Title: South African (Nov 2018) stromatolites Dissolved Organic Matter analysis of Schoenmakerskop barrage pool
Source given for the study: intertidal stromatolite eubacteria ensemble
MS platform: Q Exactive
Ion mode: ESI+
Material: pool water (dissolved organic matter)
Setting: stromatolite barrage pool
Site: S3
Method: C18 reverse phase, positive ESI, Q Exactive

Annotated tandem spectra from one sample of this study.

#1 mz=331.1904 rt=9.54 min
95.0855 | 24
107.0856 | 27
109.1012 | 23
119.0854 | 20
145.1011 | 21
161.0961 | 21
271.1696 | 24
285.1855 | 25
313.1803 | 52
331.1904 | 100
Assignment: Ion formula C20H27O4+; adduct and structure open.
Peak assignments: 95.0855 = C7H11+; 107.0856 = C8H11+; 109.1012 = C8H13+; 119.0854 = C9H11+; 145.1011 = C11H13+; 161.0961 = C11H13O+; 271.1696 = C18H23O2+ (loss of C2H4O2); 285.1855 = C19H25O2+ (loss of CH2O2); 313.1803 = C20H25O3+ (loss of H2O); 331.1904 = C20H27O4+ precursor

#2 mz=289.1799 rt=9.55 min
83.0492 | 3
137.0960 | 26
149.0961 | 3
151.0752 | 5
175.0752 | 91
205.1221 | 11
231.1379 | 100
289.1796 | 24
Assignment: Ion formula C18H25O3+; adduct and structure open.
Peak assignments: 137.0960 = C9H13O+; 151.0752 = C9H11O2+; 175.0752 = C11H11O2+; 205.1221 = C13H17O2+ (loss of C5H8O); 231.1379 = C15H19O2+ (loss of C3H6O); 289.1796 = C18H25O3+ precursor

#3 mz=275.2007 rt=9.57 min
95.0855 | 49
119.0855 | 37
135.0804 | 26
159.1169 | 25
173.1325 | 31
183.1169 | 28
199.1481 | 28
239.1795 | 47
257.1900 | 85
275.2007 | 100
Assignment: Ion formula C18H27O2+; adduct and structure open.
Peak assignments: 95.0855 = C7H11+; 119.0855 = C9H11+; 135.0804 = C9H11O+; 159.1169 = C12H15+; 173.1325 = C13H17+; 199.1481 = C15H19+ (loss of C3H8O2); 239.1795 = C18H23+ (loss of 2 H2O); 257.1900 = C18H25O+ (loss of H2O); 275.2007 = C18H27O2+ precursor

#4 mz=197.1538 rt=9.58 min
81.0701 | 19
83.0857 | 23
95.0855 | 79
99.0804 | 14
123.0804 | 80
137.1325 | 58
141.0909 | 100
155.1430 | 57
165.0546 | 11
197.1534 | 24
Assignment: Ion formula C12H21O2+; adduct and structure open.
Peak assignments: 81.0701 = C6H9+; 83.0857 = C6H11+; 95.0855 = C7H11+; 99.0804 = C6H11O+ (loss of C6H10O); 123.0804 = C8H11O+ (loss of C4H10O); 137.1325 = C10H17+ (loss of C2H4O2); 141.0909 = C8H13O2+ (loss of C4H8); 155.1430 = C10H19O+ (loss of C2H2O); 197.1534 = C12H21O2+ precursor

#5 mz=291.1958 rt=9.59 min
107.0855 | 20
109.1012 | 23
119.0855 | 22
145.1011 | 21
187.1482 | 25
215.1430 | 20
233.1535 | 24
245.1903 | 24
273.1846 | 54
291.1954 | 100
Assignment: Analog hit: parthenolide | C=C1C(=O)OC2C1CCC(C)=CCCC1(C)OC21 | [M+H]+ | delta +42.0470 | +C3H6. Ion C18H27O3+, neutral C18H26O3. The scaffold is a hypothesis.
Peak assignments: 107.0855 = C8H11+; 109.1012 = C8H13+; 119.0855 = C9H11+; 145.1011 = C11H13+; 187.1482 = C14H19+; 215.1430 = C15H19O+ (loss of C3H8O2); 233.1535 = C15H21O2+ (loss of C3H6O); 245.1903 = C17H25O+ (loss of CH2O2); 273.1846 = C18H25O2+ (loss of H2O); 291.1954 = C18H27O3+ precursor

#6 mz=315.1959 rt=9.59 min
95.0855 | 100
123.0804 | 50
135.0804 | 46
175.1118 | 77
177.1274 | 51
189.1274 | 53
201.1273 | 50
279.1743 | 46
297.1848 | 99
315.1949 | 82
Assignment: Ion formula C20H27O3+; adduct and structure open.
Peak assignments: 95.0855 = C7H11+; 123.0804 = C8H11O+; 135.0804 = C9H11O+; 175.1118 = C12H15O+; 177.1274 = C12H17O+; 189.1274 = C13H17O+; 201.1273 = C14H17O+; 279.1743 = C20H23O+ (loss of 2 H2O); 297.1848 = C20H25O2+ (loss of H2O); 315.1949 = C20H27O3+ precursor

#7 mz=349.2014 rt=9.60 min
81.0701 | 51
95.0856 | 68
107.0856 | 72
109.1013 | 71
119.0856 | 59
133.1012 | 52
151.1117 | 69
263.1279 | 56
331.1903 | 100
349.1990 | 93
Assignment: Ion formula probably C20H29O5+.
Peak assignments: 81.0701 = C6H9+; 95.0856 = C7H11+; 107.0856 = C8H11+; 109.1013 = C8H13+; 119.0856 = C9H11+; 151.1117 = C10H15O+; 263.1279 = C15H19O4+ (loss of C5H10O); 331.1903 = C20H27O4+ (loss of H2O); 349.1990 = C20H29O5+ precursor

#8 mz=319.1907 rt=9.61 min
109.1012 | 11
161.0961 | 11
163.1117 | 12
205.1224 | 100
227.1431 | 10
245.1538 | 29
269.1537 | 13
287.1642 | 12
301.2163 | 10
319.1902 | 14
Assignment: Ion formula C19H27O4+; adduct and structure open.
Peak assignments: 109.1012 = C8H13+; 161.0961 = C11H13O+; 163.1117 = C11H15O+; 205.1224 = C13H17O2+; 227.1431 = C16H19O+ (loss of C3H8O3); 245.1538 = C16H21O2+ (loss of C3H6O2); 269.1537 = C18H21O2+ (loss of CH6O2); 287.1642 = C18H23O3+ (loss of CH4O); 319.1902 = C19H27O4+ precursor

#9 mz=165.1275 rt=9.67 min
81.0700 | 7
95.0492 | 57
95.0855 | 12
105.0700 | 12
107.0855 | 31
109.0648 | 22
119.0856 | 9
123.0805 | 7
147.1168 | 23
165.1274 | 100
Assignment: Ion formula C11H17O+; adduct and structure open.
Peak assignments: 81.0700 = C6H9+ (loss of C5H8O); 95.0492 = C6H7O+ (loss of C5H10); 95.0855 = C7H11+ (loss of C4H6O); 105.0700 = C8H9+ (loss of C3H8O); 107.0855 = C8H11+ (loss of C3H6O); 109.0648 = C7H9O+ (loss of C4H8); 119.0856 = C9H11+ (loss of C2H6O); 123.0805 = C8H11O+ (loss of C3H6); 147.1168 = C11H15+ (loss of H2O); 165.1274 = C11H17O+ precursor

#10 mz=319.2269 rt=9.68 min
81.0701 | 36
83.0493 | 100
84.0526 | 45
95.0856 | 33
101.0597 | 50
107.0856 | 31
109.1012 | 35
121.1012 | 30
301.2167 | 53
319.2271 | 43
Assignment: Ion formula C20H31O3+; adduct and structure open.
Peak assignments: 81.0701 = C6H9+; 83.0493 = C5H7O+; 95.0856 = C7H11+; 101.0597 = C5H9O2+; 107.0856 = C8H11+; 109.1012 = C8H13+; 301.2167 = C20H29O2+ (loss of H2O); 319.2271 = C20H31O3+ precursor

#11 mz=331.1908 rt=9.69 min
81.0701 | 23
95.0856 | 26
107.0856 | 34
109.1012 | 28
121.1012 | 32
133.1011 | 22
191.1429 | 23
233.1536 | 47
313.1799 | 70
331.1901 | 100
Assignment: Ion formula C20H27O4+; adduct and structure open.
Peak assignments: 81.0701 = C6H9+; 95.0856 = C7H11+; 107.0856 = C8H11+; 109.1012 = C8H13+; 191.1429 = C13H19O+; 233.1536 = C15H21O2+ (loss of C5H6O2); 313.1799 = C20H25O3+ (loss of H2O); 331.1901 = C20H27O4+ precursor

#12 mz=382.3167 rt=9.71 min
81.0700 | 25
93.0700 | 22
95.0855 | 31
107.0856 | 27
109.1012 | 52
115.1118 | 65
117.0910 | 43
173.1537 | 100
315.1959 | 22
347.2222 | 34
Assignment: Ion C19H44NO6+, likely [M+NH4]+ of C19H40O6; structure open. Class: Organooxygen compounds.
Peak assignments: 81.0700 = C6H9+; 93.0700 = C7H9+; 95.0855 = C7H11+; 107.0856 = C8H11+; 109.1012 = C8H13+; 115.1118 = C7H15O+; 117.0910 = C6H13O2+; 173.1537 = C10H21O2+
Possible structures for C19H40O6 [M+NH4]+ (probability): 5,8,11,14-tetramethyl-4,7,10,13,16-pentaoxaicosan-2-ol, CCCCOCC(C)OCC(C)OCC(C)OCC(C)OCC(C)O, p=7%; CCCCOC(C)COC(C)COC(C)COC(C)COC(C)CO, p=4%; something else, p=89%

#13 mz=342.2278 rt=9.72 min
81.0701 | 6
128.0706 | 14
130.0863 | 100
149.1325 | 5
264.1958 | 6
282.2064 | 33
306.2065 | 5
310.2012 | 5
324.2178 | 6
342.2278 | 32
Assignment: Ion formula C18H32NO5+; adduct and structure open. Class: Carboxylic acids and derivatives.
Peak assignments: 81.0701 = C6H9+; 128.0706 = C6H10NO2+; 130.0863 = C6H12NO2+; 149.1325 = C11H17+; 264.1958 = C16H26NO2+ (loss of C2H6O3); 282.2064 = C16H28NO3+ (loss of C2H4O2); 306.2065 = C18H28NO3+ (loss of 2 H2O); 310.2012 = C17H28NO4+ (loss of CH4O); 324.2178 = C18H30NO4+ (loss of H2O); 342.2278 = C18H32NO5+ precursor

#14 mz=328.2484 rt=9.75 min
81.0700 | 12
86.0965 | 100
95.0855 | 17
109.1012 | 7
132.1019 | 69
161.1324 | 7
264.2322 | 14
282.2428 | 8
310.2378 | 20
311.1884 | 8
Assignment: Level 3: related to the [M+H]+ ion of 3-hydroxydecanoyl leucine, CCCCCCCC(O)CC(=O)NC(CC(C)C)C(=O)O, with +C2H2 (+26.0157 Da). So [M+H]+ of C18H33NO4. Suggests C2H2 more (two carbons and a double bond). The link is tentative.
Peak assignments: 81.0700 = C6H9+; 86.0965 = C5H12N+; 95.0855 = C7H11+; 109.1012 = C8H13+; 132.1019 = C6H14NO2+; 161.1324 = C12H17+; 264.2322 = C17H30NO+ (loss of CH2O2 + H2O); 282.2428 = C17H32NO2+ (loss of CH2O2); 310.2378 = C18H32NO3+ (loss of H2O)

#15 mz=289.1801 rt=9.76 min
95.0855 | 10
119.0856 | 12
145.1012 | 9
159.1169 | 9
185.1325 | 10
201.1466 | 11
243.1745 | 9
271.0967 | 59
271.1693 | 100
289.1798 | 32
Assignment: Ion formula C18H25O3+; adduct and structure open.
Peak assignments: 95.0855 = C7H11+; 119.0856 = C9H11+; 145.1012 = C11H13+; 159.1169 = C12H15+; 185.1325 = C14H17+; 243.1745 = C17H23O+ (loss of CH2O2); 271.1693 = C18H23O2+ (loss of H2O); 289.1798 = C18H25O3+ precursor

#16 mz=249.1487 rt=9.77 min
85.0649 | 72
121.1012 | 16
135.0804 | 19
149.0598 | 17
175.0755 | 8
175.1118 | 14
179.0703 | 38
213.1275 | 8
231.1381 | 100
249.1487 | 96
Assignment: Ion C15H21O3+, likely [M+H]+ of C15H20O3; structure open.
Peak assignments: 85.0649 = C5H9O+; 135.0804 = C9H11O+; 149.0598 = C9H9O2+; 175.0755 = C11H11O2+ (loss of C4H10O); 175.1118 = C12H15O+ (loss of C3H6O2); 179.0703 = C10H11O3+ (loss of C5H10); 213.1275 = C15H17O+ (loss of 2 H2O); 231.1381 = C15H19O2+ (loss of H2O); 249.1487 = C15H21O3+ precursor

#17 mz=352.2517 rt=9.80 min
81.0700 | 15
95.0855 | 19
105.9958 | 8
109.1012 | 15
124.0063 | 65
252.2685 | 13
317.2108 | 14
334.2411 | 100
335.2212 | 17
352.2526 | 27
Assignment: Ion C17H38NO4S+, likely [M+H]+ of C17H37NO4S; structure open.
Peak assignments: 81.0700 = C6H9+; 95.0855 = C7H11+; 105.9958 = C2H4NO2S+; 109.1012 = C8H13+; 124.0063 = C2H6NO3S+; 252.2685 = C17H34N+ (loss of H4O4S); 334.2411 = C17H36NO3S+ (loss of H2O); 352.2526 = C17H38NO4S+ precursor

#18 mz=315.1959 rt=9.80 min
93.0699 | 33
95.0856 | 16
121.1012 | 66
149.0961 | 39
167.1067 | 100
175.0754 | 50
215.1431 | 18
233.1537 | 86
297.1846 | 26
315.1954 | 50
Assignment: Ion formula C20H27O3+; adduct and structure open.
Peak assignments: 93.0699 = C7H9+; 95.0856 = C7H11+; 149.0961 = C10H13O+; 167.1067 = C10H15O2+; 175.0754 = C11H11O2+; 215.1431 = C15H19O+; 233.1537 = C15H21O2+ (loss of C5H6O); 297.1846 = C20H25O2+ (loss of H2O); 315.1954 = C20H27O3+ precursor

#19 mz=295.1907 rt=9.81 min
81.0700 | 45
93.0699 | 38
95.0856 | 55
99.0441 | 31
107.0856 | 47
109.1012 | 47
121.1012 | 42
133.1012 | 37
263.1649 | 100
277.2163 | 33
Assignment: Ion formula C17H27O4+; adduct and structure open.
Peak assignments: 81.0700 = C6H9+; 93.0699 = C7H9+; 95.0856 = C7H11+; 99.0441 = C5H7O2+; 107.0856 = C8H11+; 109.1012 = C8H13+; 263.1649 = C16H23O3+ (loss of CH4O)

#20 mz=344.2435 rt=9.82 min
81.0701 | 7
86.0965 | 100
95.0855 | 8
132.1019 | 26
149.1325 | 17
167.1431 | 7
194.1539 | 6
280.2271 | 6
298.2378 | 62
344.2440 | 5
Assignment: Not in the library, but it fragments like 3-hydroxydecanoyl leucine (CCCCCCCC(O)CC(=O)NC(CC(C)C)C(=O)O) offset by +42.0106 = +C2H2O. So [M+H]+ of C18H33NO5. Treat the relationship as a lead only.
Peak assignments: 81.0701 = C6H9+; 86.0965 = C5H12N+; 95.0855 = C7H11+; 132.1019 = C6H14NO2+; 280.2271 = C17H30NO2+ (loss of CH2O2 + H2O); 298.2378 = C17H32NO3+ (loss of CH2O2); 344.2440 = C18H34NO5+ precursor

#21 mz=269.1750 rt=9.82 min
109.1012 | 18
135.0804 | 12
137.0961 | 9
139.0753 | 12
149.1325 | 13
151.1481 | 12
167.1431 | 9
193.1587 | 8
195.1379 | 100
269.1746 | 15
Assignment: Ion C15H25O4+, likely [M+H]+ of C15H24O4; structure open.
Peak assignments: 109.1012 = C8H13+; 135.0804 = C9H11O+; 137.0961 = C9H13O+; 139.0753 = C8H11O2+; 149.1325 = C11H17+; 151.1481 = C11H19+; 167.1431 = C11H19O+; 193.1587 = C13H21O+ (loss of C2H4O3); 195.1379 = C12H19O2+ (loss of C3H6O2); 269.1746 = C15H25O4+ precursor

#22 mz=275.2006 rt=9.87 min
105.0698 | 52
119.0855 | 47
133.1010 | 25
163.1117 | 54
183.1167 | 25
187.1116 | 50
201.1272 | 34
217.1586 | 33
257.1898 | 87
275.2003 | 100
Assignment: Ion formula C18H27O2+; adduct and structure open.
Peak assignments: 105.0698 = C8H9+; 119.0855 = C9H11+; 163.1117 = C11H15O+; 187.1116 = C13H15O+ (loss of C5H12O); 201.1272 = C14H17O+ (loss of C4H10O); 217.1586 = C15H21O+ (loss of C3H6O); 257.1898 = C18H25O+ (loss of H2O); 275.2003 = C18H27O2+ precursor

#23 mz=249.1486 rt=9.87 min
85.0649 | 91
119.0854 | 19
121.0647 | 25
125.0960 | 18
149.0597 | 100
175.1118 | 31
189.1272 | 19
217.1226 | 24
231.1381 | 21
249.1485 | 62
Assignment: Ion formula C15H21O3+; adduct and structure open.
Peak assignments: 85.0649 = C5H9O+; 119.0854 = C9H11+; 121.0647 = C8H9O+; 125.0960 = C8H13O+; 149.0597 = C9H9O2+; 175.1118 = C12H15O+ (loss of C3H6O2); 189.1272 = C13H17O+ (loss of C2H4O2); 217.1226 = C14H17O2+ (loss of CH4O); 231.1381 = C15H19O2+ (loss of H2O); 249.1485 = C15H21O3+ precursor

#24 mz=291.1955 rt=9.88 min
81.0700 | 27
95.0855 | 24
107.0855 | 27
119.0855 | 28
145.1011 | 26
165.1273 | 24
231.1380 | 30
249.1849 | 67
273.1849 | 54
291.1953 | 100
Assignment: Ion formula C18H27O3+; adduct and structure open.
Peak assignments: 81.0700 = C6H9+; 95.0855 = C7H11+; 107.0855 = C8H11+; 119.0855 = C9H11+; 145.1011 = C11H13+; 165.1273 = C11H17O+; 231.1380 = C15H19O2+ (loss of C3H8O); 249.1849 = C16H25O2+ (loss of C2H2O); 273.1849 = C18H25O2+ (loss of H2O); 291.1953 = C18H27O3+ precursor

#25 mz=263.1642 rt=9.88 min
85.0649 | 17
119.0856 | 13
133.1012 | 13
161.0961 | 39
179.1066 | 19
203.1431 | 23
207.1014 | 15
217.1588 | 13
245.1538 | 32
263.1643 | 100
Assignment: Ion formula C16H23O3+; adduct and structure open.
Peak assignments: 85.0649 = C5H9O+; 119.0856 = C9H11+; 161.0961 = C11H13O+; 179.1066 = C11H15O2+ (loss of C5H8O); 203.1431 = C14H19O+ (loss of C2H4O2); 207.1014 = C12H15O3+ (loss of C4H8); 217.1588 = C15H21O+ (loss of CH2O2); 245.1538 = C16H21O2+ (loss of H2O); 263.1643 = C16H23O3+ precursor

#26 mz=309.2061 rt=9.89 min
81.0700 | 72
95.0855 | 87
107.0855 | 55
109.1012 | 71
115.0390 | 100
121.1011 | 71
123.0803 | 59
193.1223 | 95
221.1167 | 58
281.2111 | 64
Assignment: Ion formula C18H29O4+; adduct and structure open.
Peak assignments: 81.0700 = C6H9+; 95.0855 = C7H11+; 107.0855 = C8H11+; 109.1012 = C8H13+; 115.0390 = C5H7O3+; 123.0803 = C8H11O+; 193.1223 = C12H17O2+; 221.1167 = C13H17O3+ (loss of C5H12O); 281.2111 = C17H29O3+ (loss of CO)

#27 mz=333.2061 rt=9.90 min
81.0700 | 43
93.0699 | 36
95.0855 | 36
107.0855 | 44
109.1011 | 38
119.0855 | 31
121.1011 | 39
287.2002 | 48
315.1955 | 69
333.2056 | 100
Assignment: Ion formula C20H29O4+; adduct and structure open.
Peak assignments: 81.0700 = C6H9+; 93.0699 = C7H9+; 95.0855 = C7H11+; 107.0855 = C8H11+; 109.1011 = C8H13+; 119.0855 = C9H11+; 287.2002 = C19H27O2+ (loss of CH2O2); 315.1955 = C20H27O3+ (loss of H2O); 333.2056 = C20H29O4+ precursor

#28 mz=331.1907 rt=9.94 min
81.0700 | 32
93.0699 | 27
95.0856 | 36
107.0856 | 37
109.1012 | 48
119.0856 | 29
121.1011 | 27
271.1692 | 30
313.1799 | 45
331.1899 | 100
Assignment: Level 3: related to the [M+H]+ ion of 7-ethenyl-1,4a,7-trimethyl-6-oxo-2,3,4,8,8a,9,10,10a-octahydrophenanthrene-1-carboxylic acid, C=CC1(C)CC2CCC3C(C)(C(=O)O)CCCC3(C)C2=CC1=O, with +O -H2 (+13.9793 Da). Formula C20H26O4, [M+H]+. The formula is firmer than the structure.
Peak assignments: 81.0700 = C6H9+; 93.0699 = C7H9+; 95.0856 = C7H11+; 107.0856 = C8H11+; 109.1012 = C8H13+; 119.0856 = C9H11+; 331.1899 = C20H27O4+ precursor

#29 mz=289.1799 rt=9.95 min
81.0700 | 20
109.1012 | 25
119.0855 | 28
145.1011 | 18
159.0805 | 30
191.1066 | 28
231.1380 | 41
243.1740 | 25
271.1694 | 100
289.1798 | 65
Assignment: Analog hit: artemisinin | CC1CCC2C(C)C(=O)OC3OC4(C)CCC1C32OO4 | [M+H-2H2O]+ | delta +42.0470 | +C3H6. Ion formula C18H25O3+. The link is tentative.
Peak assignments: 109.1012 = C8H13+; 119.0855 = C9H11+; 145.1011 = C11H13+; 159.0805 = C11H11O+; 191.1066 = C12H15O2+ (loss of C6H10O); 231.1380 = C15H19O2+ (loss of C3H6O); 243.1740 = C17H23O+ (loss of CH2O2); 271.1694 = C18H23O2+ (loss of H2O); 289.1798 = C18H25O3+ precursor

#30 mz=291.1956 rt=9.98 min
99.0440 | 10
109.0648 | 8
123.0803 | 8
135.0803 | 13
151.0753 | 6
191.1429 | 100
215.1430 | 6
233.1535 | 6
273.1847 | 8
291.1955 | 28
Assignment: Ion formula C18H27O3+; adduct and structure open.
Peak assignments: 99.0440 = C5H7O2+; 109.0648 = C7H9O+; 123.0803 = C8H11O+; 135.0803 = C9H11O+; 151.0753 = C9H11O2+; 191.1429 = C13H19O+; 215.1430 = C15H19O+ (loss of C3H8O2); 233.1535 = C15H21O2+ (loss of C3H6O); 273.1847 = C18H25O2+ (loss of H2O); 291.1955 = C18H27O3+ precursor

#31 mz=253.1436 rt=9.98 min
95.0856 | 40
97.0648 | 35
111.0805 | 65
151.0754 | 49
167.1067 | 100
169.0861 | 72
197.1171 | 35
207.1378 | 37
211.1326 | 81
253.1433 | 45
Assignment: Ion formula C14H21O4+; adduct and structure open.
Peak assignments: 95.0856 = C7H11+; 97.0648 = C6H9O+; 111.0805 = C7H11O+; 151.0754 = C9H11O2+; 167.1067 = C10H15O2+ (loss of C4H6O2); 169.0861 = C9H13O3+ (loss of C5H8O); 197.1171 = C11H17O3+ (loss of C3H4O); 207.1378 = C13H19O2+ (loss of CH2O2); 211.1326 = C12H19O3+ (loss of C2H2O); 253.1433 = C14H21O4+ precursor

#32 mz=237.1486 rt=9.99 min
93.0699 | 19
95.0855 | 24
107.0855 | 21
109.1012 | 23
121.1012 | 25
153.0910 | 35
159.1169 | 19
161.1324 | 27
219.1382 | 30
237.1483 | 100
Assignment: Ion C14H21O3+, likely [M+H]+ of C14H20O3; structure open.
Peak assignments: 93.0699 = C7H9+; 95.0855 = C7H11+; 107.0855 = C8H11+; 109.1012 = C8H13+; 153.0910 = C9H13O2+ (loss of C5H8O); 159.1169 = C12H15+ (loss of C2H6O3); 161.1324 = C12H17+ (loss of C2H4O3); 219.1382 = C14H19O2+ (loss of H2O); 237.1483 = C14H21O3+ precursor

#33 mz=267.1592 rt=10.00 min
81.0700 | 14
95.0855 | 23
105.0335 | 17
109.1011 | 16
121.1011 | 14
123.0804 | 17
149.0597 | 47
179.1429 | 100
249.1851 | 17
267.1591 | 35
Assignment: Ion formula C15H23O4+; adduct and structure open.
Peak assignments: 81.0700 = C6H9+; 95.0855 = C7H11+; 105.0335 = C7H5O+; 109.1011 = C8H13+; 123.0804 = C8H11O+; 149.0597 = C9H9O2+; 179.1429 = C12H19O+ (loss of C3H4O3); 267.1591 = C15H23O4+ precursor

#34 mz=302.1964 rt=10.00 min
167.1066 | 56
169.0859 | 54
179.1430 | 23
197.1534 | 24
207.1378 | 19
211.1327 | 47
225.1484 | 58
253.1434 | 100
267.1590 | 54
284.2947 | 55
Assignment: Ion C15H28NO5+, likely [M+NH4]+ of C15H24O5; structure open.
Peak assignments: 167.1066 = C10H15O2+; 169.0859 = C9H13O3+; 179.1430 = C12H19O+; 197.1534 = C12H21O2+; 207.1378 = C13H19O2+ (loss of C2H9NO3); 211.1327 = C12H19O3+ (loss of C3H9NO2); 225.1484 = C13H21O3+ (loss of C2H7NO2); 253.1434 = C14H21O4+ (loss of CH7NO); 267.1590 = C15H23O4+ (loss of H2O + NH3)

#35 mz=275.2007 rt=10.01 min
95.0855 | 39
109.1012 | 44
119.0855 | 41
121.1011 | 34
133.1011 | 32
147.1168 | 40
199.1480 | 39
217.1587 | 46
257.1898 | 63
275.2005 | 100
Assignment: Ion formula C18H27O2+; adduct and structure open.
Peak assignments: 95.0855 = C7H11+; 109.1012 = C8H13+; 119.0855 = C9H11+; 147.1168 = C11H15+; 199.1480 = C15H19+ (loss of C3H8O2); 217.1587 = C15H21O+ (loss of C3H6O); 257.1898 = C18H25O+ (loss of H2O); 275.2005 = C18H27O2+ precursor

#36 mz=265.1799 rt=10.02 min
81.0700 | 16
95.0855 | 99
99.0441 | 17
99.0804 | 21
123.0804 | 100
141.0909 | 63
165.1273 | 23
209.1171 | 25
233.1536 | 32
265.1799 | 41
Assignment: Ion formula C16H25O3+; adduct and structure open.
Peak assignments: 81.0700 = C6H9+; 95.0855 = C7H11+; 99.0441 = C5H7O2+; 99.0804 = C6H11O+; 123.0804 = C8H11O+; 141.0909 = C8H13O2+; 165.1273 = C11H17O+; 209.1171 = C12H17O3+ (loss of C4H8); 233.1536 = C15H21O2+ (loss of CH4O); 265.1799 = C16H25O3+ precursor

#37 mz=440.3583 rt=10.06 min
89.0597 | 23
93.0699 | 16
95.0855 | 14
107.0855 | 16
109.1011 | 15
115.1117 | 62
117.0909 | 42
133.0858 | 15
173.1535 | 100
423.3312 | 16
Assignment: Ion C22H50NO7+, likely [M+NH4]+ of C22H46O7; structure open. Class: Organooxygen compounds.
Peak assignments: 89.0597 = C4H9O2+; 93.0699 = C7H9+; 95.0855 = C7H11+; 107.0855 = C8H11+; 109.1011 = C8H13+; 115.1117 = C7H15O+; 117.0909 = C6H13O2+; 173.1535 = C10H21O2+; 423.3312 = C22H47O7+ (loss of NH3)
Possible structures for C22H46O7 [M+NH4]+ (probability): CCCCOCC(C)OCC(C)OCC(C)OCC(C)OCC(C)OCC(C)O, p=24%; CCCCOC(C)COC(C)COC(C)COC(C)COC(C)COC(C)CO, p=7%; something else, p=69%

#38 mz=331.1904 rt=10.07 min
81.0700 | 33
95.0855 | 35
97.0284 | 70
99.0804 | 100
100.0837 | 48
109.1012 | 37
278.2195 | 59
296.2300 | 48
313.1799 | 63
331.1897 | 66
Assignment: Ion formula C20H27O4+; adduct and structure open.
Peak assignments: 81.0700 = C6H9+; 95.0855 = C7H11+; 97.0284 = C5H5O2+; 99.0804 = C6H11O+; 109.1012 = C8H13+; 313.1799 = C20H25O3+ (loss of H2O); 331.1897 = C20H27O4+ precursor
